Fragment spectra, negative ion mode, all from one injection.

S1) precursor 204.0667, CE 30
59.985/22;72.009/59;72.993/101 "C2HO3- (loss of C9H9N)";74.025/37;116.051/216 "C8H6N- from *c1c[nH]c2ccccc12";117.054/157;128.051/37 "C9H6N- from *Cc1c[nH]c2ccccc12";130.066/38 "C9H8N- from *Cc1c[nH]c2ccccc12";142.066/109 "C10H8N- (loss of CH2O3)";143.070/63;158.061/412 "C10H8NO- (loss of CH2O2)";160.095/36;186.056/236 "C11H8NO2- (loss of H2O)";187.060/33;204.067/1000 "C11H10NO3- (precursor)"
Annotation?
Level 2: Indolelactic acid | C11H11NO3 | [M-H]- | O=C(O)C(O)Cc1c[nH]c2ccccc12 Stereochemistry is not determined. Class: Organoheterocyclic compounds / Indoles and derivatives. Retention time: 7.3 min.

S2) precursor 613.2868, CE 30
59.014/37 "C2H3O2-";71.014/40 "C3H3O2-";73.029/35 "C3H5O2-";85.029/16 "C4H5O2-";89.024/84 "C3H5O3-";99.009/300 "C4H3O3-";101.024/26 "C4H5O3-";113.024/66 "C5H5O3-";131.035/39 "C5H7O4-";149.045/26 "C5H9O5-";161.046/32 "C6H9O5-";191.056/65 "C7H11O6-";301.181/25 "C19H25O3-";319.193/17;455.975/11;458.009/12;481.246/20;613.286/1000 "C30H45O13- (precursor)"
Best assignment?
Ion C30H45O13-, likely [M-H]- of C30H46O13; structure open. Class: Prenol lipids. (p = 0.99). Retention time: 7.4 min.

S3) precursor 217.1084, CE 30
124.891/31;137.097/20 "C9H13O- (loss of CH4O4)";155.108/308 "C9H15O2- (loss of CH2O3)";171.102/284 "C9H15O3- (loss of CH2O2)";188.894/42;199.098/34 "C10H15O4- (loss of H2O)";217.108/1000 "C10H17O5- (precursor)"
Annotation?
The ion is C10H17O5-. (p = 1.00). Retention time: 7.4 min.

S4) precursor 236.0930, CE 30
69.001/40;71.014/30;87.925/26;88.040/1000 "C3H6NO2- (loss of C9H8O2)";91.055/62 "C7H7- from *Cc1ccccc1";102.949/43;103.920/104;106.944/31;121.029/40;146.938/29;147.045/129 "C9H7O2- from *C(Cc1ccccc1)C(=O)O";164.072/63 "C9H10NO2- from *NC(Cc1ccccc1)C(=O)O";192.103/26 "C11H14NO2- (loss of CO2)";236.093/725 "C12H14NO4- (precursor)"
Annotation?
Level 2: N-lactoyl-phenylalanine | C12H15NO4 | [M-H]- | CC(O)C(=O)NC(Cc1ccccc1)C(=O)O Isomers are not excluded. Class: Organic acids and derivatives / Carboxylic acids and derivatives. Retention time: 7.4 min.

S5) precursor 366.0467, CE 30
61.988/1000;125.024/214 "C6H5O3-";176.849/30;177.019/37;178.998/47;199.041/37;278.981/27;285.040/217;303.051/350
What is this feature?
Tentative composition C15H12NO10-. (p = 0.83). Retention time: 7.4 min.

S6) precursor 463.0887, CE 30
67.990/42 "C3O2-•";107.014/19;109.029/16;137.024/91 "C7H5O3-";151.004/300;164.011/22;165.019/9;178.999/29;192.006/19;193.014/12;297.063/21;315.984/11;316.022/411 "C15H8O8-•";317.030/373 "C15H9O8- (loss of C6H10O4)";318.034/20;325.059/11;463.088/1000 "C21H19O12- (precursor)"
Annotation?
The ion is C21H19O12-. Class: Flavonoids. (p = 0.99). Retention time: 7.5 min.

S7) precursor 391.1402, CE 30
96.882/57;136.053/126 "C8H8O2-•";150.032/447 "C8H6O3-•";151.040/131;164.049/50;165.056/515 "C9H9O3-";167.991/44;180.043/45;181.051/121 "C9H9O4-";195.066/528 "C10H11O4- (loss of C10H12O4)";283.095/62;311.093/140;343.119/1000 "C19H19O6- (loss of CH4O2)";391.140/869 "C20H23O8- (precursor)"
Annotation?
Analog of methyl 4-[1,3-dihydroxy-1-(4-hydroxy-3-methoxyphenyl)propan-2-yl]oxy-3-methoxybenzoate (COC(=O)c1ccc(OC(CO)C(O)c2ccc(O)c(OC)c2)c(OC)c1); mass difference +14.0157, +CH2. So [M-H]- of C20H24O8. Treat the relationship as a lead only. Retention time: 7.5 min.

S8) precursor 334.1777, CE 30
74.025/545 "C2H4NO2-";85.998/17;112.076/42 "C6H10NO-";129.103/545 "C6H13N2O-";139.088/43 "C7H11N2O- (loss of C10H13NO3)";160.077/294 "C10H10NO- (loss of C7H14N2O3)";164.072/20;169.827/20;251.846/17;253.050/39;254.054/171;255.056/20;259.145/198 "C15H19N2O2- (loss of C2H5NO2)";282.912/17;334.177/1000 "C17H24N3O4- (precursor)"
What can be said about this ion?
Ion C17H24N3O4-, likely [M-H]- of C17H25N3O4; structure open. (p = 0.77). Retention time: 7.5 min.
Possible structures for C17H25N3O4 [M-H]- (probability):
Leu-Phe-Gly, CC(C)CC(N)C(=O)NC(Cc1ccccc1)C(=O)NCC(=O)O 0.19
Ile-Phe-Gly, CCC(C)C(N)C(=O)NC(Cc1ccccc1)C(=O)NCC(=O)O 0.12
NCCCCCC(=O)NC(Cc1ccccc1)C(=O)NCC(=O)O 0.06
none of these 0.63

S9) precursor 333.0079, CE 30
79.957/38;125.097/23;187.097/32;253.050/1000 "C15H9O4- (loss of SO3)";254.054/46;333.007/647 "C15H9O7S- (precursor)"
Best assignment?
Ion C15H9O7S-, likely [M-H]- of C15H10O7S; structure open. (p = 0.98). Retention time: 7.5 min.
Possible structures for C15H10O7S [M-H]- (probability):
Daidzein 4'-sulfate, O=c1c(-c2ccc(OS(=O)(=O)O)cc2)coc2cc(O)ccc12 0.10
[3-(4-hydroxyphenyl)-4-oxochromen-7-yl] hydrogen sulfate, O=c1c(-c2ccc(O)cc2)coc2cc(OS(=O)(=O)O)ccc12 0.03
none of these 0.87

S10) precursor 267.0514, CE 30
121.029/730 "C7H5O2- (loss of C5H6O5)";209.046/1000 "C10H9O5- (loss of C2H2O2)";210.049/39
Which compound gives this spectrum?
Ion C12H11O7-, likely [M-H]- of C12H12O7; structure open. Class: Benzene and substituted derivatives. (p = 0.99). Retention time: 7.6 min.
Possible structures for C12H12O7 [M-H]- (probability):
O=C(O)COC(=O)c1ccc(C(=O)OCCO)cc1 (in silico) 0.14
none of these 0.86

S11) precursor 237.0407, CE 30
67.913/23;67.917/81;71.014/148 "C3H3O2- (loss of C8H6O4)";115.004/105 "C4H3O4- (loss of C7H6O2)";121.029/1000 "C7H5O2- (loss of C4H4O4)";122.033/25;137.097/22
What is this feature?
Ion C11H9O6-, likely [M-H]- of C11H10O6; structure open. Class: Benzene and substituted derivatives. (p = 0.99). Retention time: 7.7 min.
Possible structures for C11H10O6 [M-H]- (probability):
2-(benzoyloxy)butanedioic acid, O=C(O)CC(OC(=O)c1ccccc1)C(=O)O 0.60
none of these 0.40

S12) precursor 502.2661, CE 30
59.014/47 "C2H3O2-";71.014/31 "C3H3O2-";89.024/28;101.024/30 "C4H5O3-";130.087/709 "C6H12NO2-";131.091/17;322.204/34;484.255/16;502.266/1000 "C24H40NO10- (precursor)"
What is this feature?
Ion C24H40NO10-, likely [M-H]- of C24H41NO10; structure open. (p = 0.97). Retention time: 7.7 min.

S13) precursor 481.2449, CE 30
59.014/124 "C2H3O2-";71.014/56 "C3H3O2-";89.024/119 "C3H5O3-";96.960/33;101.024/94 "C4H5O3-";113.024/45 "C5H5O3-";119.035/52 "C4H7O4-";163.901/22;272.175/26;301.181/40 "C19H25O3- (loss of C6H12O6)";319.191/46 "C19H27O4- (loss of C6H10O5)";481.244/1000 "C25H37O9- (precursor)"
Which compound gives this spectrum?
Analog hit: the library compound | CC(C)=CCc1cc(OC2OC(CO)C(O)C(O)C2O)cc(CC=C(C)C)c1C(O)C(=O)O | [M-H]- | delta +16.0313 | +CH4. Likely C25H38O9, observed as [M-H]-. The formula is firmer than the structure. Retention time: 7.7 min.

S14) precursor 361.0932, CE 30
135.045/1000 "C8H7O2-";179.035/213 "C9H7O4- (loss of C9H10O4)";181.051/34;197.046/53 "C9H9O5- (loss of C9H8O3)";361.093/282 "C18H17O8- (precursor)"
Best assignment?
Ion C18H17O8-, likely [M-H]- of C18H18O8; structure open. (p = 0.94). Retention time: 7.7 min.

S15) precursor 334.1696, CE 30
86.025/48 "C3H4NO2-";195.139/33;213.150/342 "C12H21O3- (loss of C3H7NO2S)";229.127/26;247.111/27;247.137/1000 "C12H23O3S- (loss of C3H5NO2)";248.140/34;259.144/36;334.169/860 "C15H28NO5S- (precursor)"
What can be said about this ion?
Ion C15H28NO5S-, likely [M-H]- of C15H29NO5S; structure open. Class: Carboxylic acids and derivatives. (p = 0.95). Retention time: 7.8 min.

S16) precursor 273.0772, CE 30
125.024/112 "C6H5O3- (loss of C9H8O2)";135.045/686 "C8H7O2- (loss of C7H6O3)";137.024/1000 "C7H5O3- (loss of C8H8O2)"
What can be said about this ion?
The ion is C15H13O5-. (p = 1.00). Retention time: 7.8 min.

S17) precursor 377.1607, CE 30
51.052/6;66.051/7;135.081/49 "C9H11O-";153.093/8;197.082/27 "C10H13O4- (loss of C10H12O3)";228.172/8;245.154/8 "C16H21O2- (loss of C4H4O5)";245.191/46 "C17H25O- (loss of C3O6)";261.186/15 "C17H25O2- (loss of C3O5)";271.169/8 "C18H23O2- (loss of C2H2O5)";287.165/9 "C18H23O3- (loss of C2H2O4)";289.181/114 "C18H25O3- (loss of C2O4)";290.182/8;305.174/10;333.171/40 "C19H25O5- (loss of CO2)";377.161/1000 "C20H25O7- (precursor)"
Which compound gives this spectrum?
Ion C20H25O7-, likely [M-H]- of C20H26O7; structure open. (p = 0.97). Retention time: 7.8 min.
Possible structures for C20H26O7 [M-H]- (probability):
Viburspiran, CCCCCC1C2C(=O)OC(=O)C23CCC12C(=O)OC(=O)C2CC(C)C3O 0.19
CC12CCC(C(=O)OC(=O)C34CCC(C)(C(=O)O3)C4(C)C)(OC1=O)C2(C)C 0.08
none of these 0.73

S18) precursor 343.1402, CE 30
73.030/104 "C3H5O2-";101.024/167 "C4H5O3-";163.061/325 "C6H11O5- (loss of C10H12O3)";209.072/165;253.062/129;297.134/1000 "C15H21O6- (loss of CH2O2)"
Which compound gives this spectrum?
The ion is C16H23O8-. (p = 1.00). Retention time: 7.9 min.

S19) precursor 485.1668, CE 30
59.014/250 "C2H3O2-";71.014/251 "C3H3O2-";75.009/62 "C2H3O3-";85.029/500 "C4H5O2-";95.014/134 "C5H3O2-";99.009/168 "C4H3O3-";103.003/81 "C3H3O4-";113.024/725 "C5H5O3-";117.019/75 "C4H5O4-";167.035/84 "C8H7O4-";175.024/240 "C6H7O6-";218.095/107 "C13H14O3-•";233.119/121 "C14H17O3-";235.098/151 "C13H15O4-";250.121/183 "C14H18O4-•";265.143/61 "C15H21O4-";309.134/257 "C16H21O6- (loss of C6H8O6)";485.166/1000 "C22H29O12- (precursor)"
What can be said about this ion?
The ion is C22H29O12-. (p = 1.00). Retention time: 7.9 min.

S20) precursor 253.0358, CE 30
71.014/45 "C3H3O2- (loss of C8H6O5)";79.957/104;80.965/23;93.035/150 "C6H5O- (loss of C5H4O6)";96.960/43;115.003/22;137.024/1000 "C7H5O3- (loss of C4H4O4)";138.028/37
Best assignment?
Ion C11H9O7-, likely [M-H]- of C11H10O7; structure open. Class: Benzene and substituted derivatives. (p = 0.98). Retention time: 8.0 min.
Possible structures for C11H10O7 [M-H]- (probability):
2-(4-hydroxybenzoyl)oxybutanedioic acid, O=C(O)CC(OC(=O)c1ccc(O)cc1)C(=O)O 0.10
2-(2-hydroxybenzoyl)oxybutanedioic acid, O=C(O)CC(OC(=O)c1ccccc1O)C(=O)O (in silico) 0.05
none of these 0.85

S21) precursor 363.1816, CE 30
73.029/61 "C3H5O2-";109.893/19;115.920/26;138.906/19;221.253/25;263.165/47 "C16H23O3- (loss of C4H4O3)";317.176/583 "C19H25O4- (loss of CH2O2)";318.180/30;319.191/686 "C19H27O4- (loss of CO2)";320.195/38;363.181/1000 "C20H27O6- (precursor)"
Annotation?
The ion is C20H27O6-. (p = 1.00). Retention time: 8.0 min.

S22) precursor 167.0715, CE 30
107.050/99 "C7H7O- (loss of C2H4O2)";123.081/1000 "C8H11O- (loss of CO2)";124.084/37;139.077/58 "C8H11O2- (loss of CO)";167.071/390 "C9H11O3- (precursor)"
Identity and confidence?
Ion C9H11O3-, likely [M-H]- of C9H12O3; structure open. (p = 0.99). Retention time: 8.0 min.

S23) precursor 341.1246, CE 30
59.014/44 "C2H3O2-";121.029/1000 "C7H5O2-";122.033/27;341.124/632 "C16H21O8- (precursor)"
Which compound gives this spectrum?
Ion C16H21O8-, likely [M-H]- of C16H22O8; structure open. Class: Benzene and substituted derivatives. (p = 0.99). Retention time: 8.1 min.
Possible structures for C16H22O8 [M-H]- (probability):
O=C(O)c1ccc(C(=O)OCCOCCOCCOCCO)cc1 (in silico) 0.15
bis[2-(2-hydroxyethoxy)ethyl] benzene-1,4-dicarboxylate, O=C(OCCOCCO)c1ccc(C(=O)OCCOCCO)cc1 0.05
O=C(O)c1cccc(C(=O)OCCOCCOCCOCCO)c1 (in silico) 0.03
none of these 0.77

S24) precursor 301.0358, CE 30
61.988/27;109.029/60;147.045/36;171.045/28;189.056/36;213.056/30;229.051/34;256.038/32;257.045/1000 "C14H9O5- (loss of CO2)";258.049/51;301.035/484 "C15H9O7- (precursor)"
Which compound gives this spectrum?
Ion C15H9O7-, likely [M-H]- of C15H10O7; structure open. (p = 0.99). Retention time: 8.1 min.
Possible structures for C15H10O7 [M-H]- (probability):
3-(3,4-dihydroxyphenyl)-4,6,8-trihydroxychromen-2-one, O=c1oc2c(O)cc(O)cc2c(O)c1-c1ccc(O)c(O)c1 0.10
O=C(O)c1c(-c2ccc(O)c(O)c2)oc2cc(O)cc(O)c12 (in silico) 0.09
none of these 0.81

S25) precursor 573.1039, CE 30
125.025/60 "C6H5O3-";161.025/99 "C9H5O3-";163.004/80;176.011/73;177.020/103 "C9H5O4-";217.051/51 "C12H9O4-";241.050/48 "C14H9O4-";255.030/132;283.025/290;284.032/113 "C15H8O6-•";285.040/668 "C15H9O6-";297.041/81;325.036/121;429.064/52;447.072/574 "C24H15O9- (loss of C6H6O3)";448.077/47;529.113/66 "C29H21O10- (loss of CO2)";573.105/1000 "C30H21O12- (precursor)"
Which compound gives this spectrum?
Level 3: C30H22O12 | [M-H]- | O=C1Oc2cc(O)c3c(c2C12c1c(O)cc(O)cc1OC2c1ccc(O)c(O)c1)OC(c1ccc(O)c(O)c1)C(O)C3 or isomer. Belongs to Phenylpropanoids and polyketides / 2-arylbenzofuran flavonoids. Retention time: 8.1 min.

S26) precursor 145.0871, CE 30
55.938/93;99.081/867 "C6H11O- (loss of CH2O2)";114.963/106;145.087/1000 "C7H13O3- (precursor)"
What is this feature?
The ion is C7H13O3-. (p = 0.99). Retention time: 8.1 min.

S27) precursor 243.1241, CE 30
61.988/73;97.029/43 "C5H5O2- (loss of C7H14O3)";99.009/186 "C4H3O3- from *C(=O)CCC(=O)O";163.113/63 "C11H15O- (loss of CH4O4)";166.063/37;181.123/300 "C11H17O2- (loss of CH2O3)";193.125/39;199.134/199 "C11H19O3- (loss of CO2)";206.901/38;207.102/307 "C12H15O3- (loss of 2 H2O)";222.836/44;225.113/857 "C12H17O4- (loss of H2O)";243.124/1000 "C12H19O5- (precursor)"
Best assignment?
[M-H]-, C12H20O5, C(CCCCCCC(=O)CCC(=O)O)C(=O)O, 4-Oxododecanedioic acid [level 2] Lipid shorthand: FA 12:2;O3. Class: Organic acids and derivatives > Keto acids and derivatives. Retention time: 8.3 min.

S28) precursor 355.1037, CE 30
121.029/1000 "C7H5O2-";165.019/37;209.045/738 "C10H9O5- (loss of C6H10O4)";297.098/33;311.078/36;355.103/343 "C16H19O9- (precursor)"
Which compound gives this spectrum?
Ion C16H19O9-, likely [M-H]- of C16H20O9; structure open. Class: Benzene and substituted derivatives. (p = 0.94). Retention time: 8.3 min.
Possible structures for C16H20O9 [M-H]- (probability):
O=C(O)COCCOCCOC(=O)c1ccc(C(=O)OCCO)cc1 (in silico) 0.14
none of these 0.86

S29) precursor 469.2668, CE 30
54.957/31;73.041/76 "C2H5N2O-";105.908/32;114.056/549 "C5H8NO2-";115.051/447 "C4H7N2O2-";127.051/38 "C5H7N2O2-";140.072/32 "C7H10NO2-";145.062/259 "C5H9N2O3-";225.160/76;280.202/43 "C15H26N3O2- (loss of C7H11NO5)";296.235/43 "C16H30N3O2- (loss of C6H7NO5)";353.257/53;395.266/57 "C20H35N4O4- (loss of C2H2O3)";439.253/45;469.266/1000 "C22H37N4O7- (precursor)"
Annotation?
Ion C22H37N4O7-, likely [M-H]- of C22H38N4O7; structure open. (p = 0.98). Retention time: 8.3 min.

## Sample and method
Mass spectrometer: Thermo Scientific Q Exactive Plus
Repository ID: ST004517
